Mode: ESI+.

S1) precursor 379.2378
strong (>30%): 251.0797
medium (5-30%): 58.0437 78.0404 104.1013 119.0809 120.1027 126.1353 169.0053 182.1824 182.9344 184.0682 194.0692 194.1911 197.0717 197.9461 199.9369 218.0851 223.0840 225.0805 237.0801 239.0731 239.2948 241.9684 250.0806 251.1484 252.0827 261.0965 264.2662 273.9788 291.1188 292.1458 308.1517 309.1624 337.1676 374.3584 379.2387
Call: C24H31N2O2+; most likely C24H30N2O2 as [M+H]+. No structure assigned. Class: Anthracenes. Retention time: 574 s.
Ranked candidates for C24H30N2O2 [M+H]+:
- 1,4-bis(pentylamino)anthracene-9,10-dione, CCCCCNc1ccc(NCCCCC)c2c1C(=O)c1ccccc1C2=O 20%
- CCCCCNc1ccc(NCCC(C)C)c2c1C(=O)c1ccccc1C2=O (in silico) 4%
- something else 76%

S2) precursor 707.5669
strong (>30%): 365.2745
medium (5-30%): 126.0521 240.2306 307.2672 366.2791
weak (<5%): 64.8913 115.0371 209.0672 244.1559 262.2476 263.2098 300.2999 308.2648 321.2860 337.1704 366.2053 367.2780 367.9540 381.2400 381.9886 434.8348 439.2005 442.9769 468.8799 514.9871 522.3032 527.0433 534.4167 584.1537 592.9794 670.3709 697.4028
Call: Composition C38H76N4NaO6+; not identified further. Retention time: 327 s.

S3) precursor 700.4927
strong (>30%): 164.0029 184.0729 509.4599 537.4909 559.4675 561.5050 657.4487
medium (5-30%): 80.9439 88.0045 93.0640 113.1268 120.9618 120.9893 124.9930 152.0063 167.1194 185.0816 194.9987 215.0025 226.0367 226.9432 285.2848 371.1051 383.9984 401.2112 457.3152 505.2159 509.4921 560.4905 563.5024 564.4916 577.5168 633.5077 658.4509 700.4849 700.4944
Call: The ion is best explained as C38H71NO8P+. Retention time: 776 s.

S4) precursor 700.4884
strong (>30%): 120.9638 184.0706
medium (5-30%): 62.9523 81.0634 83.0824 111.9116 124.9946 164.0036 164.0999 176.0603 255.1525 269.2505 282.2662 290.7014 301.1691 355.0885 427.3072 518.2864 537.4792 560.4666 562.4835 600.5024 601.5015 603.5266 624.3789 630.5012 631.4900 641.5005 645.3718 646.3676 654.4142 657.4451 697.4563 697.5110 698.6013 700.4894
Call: Fragments are those of a phosphatidylcholine. Mass fits PC 30:3, C38H70NO8P, as [M+H]+. Retention time: 728 s.

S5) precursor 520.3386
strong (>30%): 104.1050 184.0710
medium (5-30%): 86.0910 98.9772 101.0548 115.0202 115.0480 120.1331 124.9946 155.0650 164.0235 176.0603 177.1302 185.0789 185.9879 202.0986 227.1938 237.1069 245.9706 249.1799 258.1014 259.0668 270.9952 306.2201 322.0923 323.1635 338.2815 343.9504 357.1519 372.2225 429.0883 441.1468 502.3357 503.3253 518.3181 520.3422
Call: Composition C26H51NO7P+; not identified further. Retention time: 391 s.

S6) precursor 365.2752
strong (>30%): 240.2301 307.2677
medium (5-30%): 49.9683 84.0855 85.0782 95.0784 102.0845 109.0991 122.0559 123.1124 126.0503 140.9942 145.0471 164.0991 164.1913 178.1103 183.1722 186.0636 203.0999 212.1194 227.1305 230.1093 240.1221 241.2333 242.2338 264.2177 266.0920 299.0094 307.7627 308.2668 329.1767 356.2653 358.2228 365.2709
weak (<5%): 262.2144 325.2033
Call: [M+Na]+ of C19H38N2O3: Lauramidopropyl betaine, CCCCCCCCCCCC(=O)NCCC[N+](C)(C)CC(=O)[O-], or an isomer much like it. Retention time: 326 s.
Ranked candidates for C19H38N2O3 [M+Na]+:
- Lauramidopropyl betaine, CCCCCCCCCCCC(=O)NCCC[N+](C)(C)CC(=O)[O-] 100%
- something else 0%

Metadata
Source given for the study: Homo sapiens
Mass spectrometer: maXis
Preparation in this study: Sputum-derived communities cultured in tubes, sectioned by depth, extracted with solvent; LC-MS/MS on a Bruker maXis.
Material: sputum culture section
Treatment: untreated
Dataset: 3D WinCF Tubes
MassIVE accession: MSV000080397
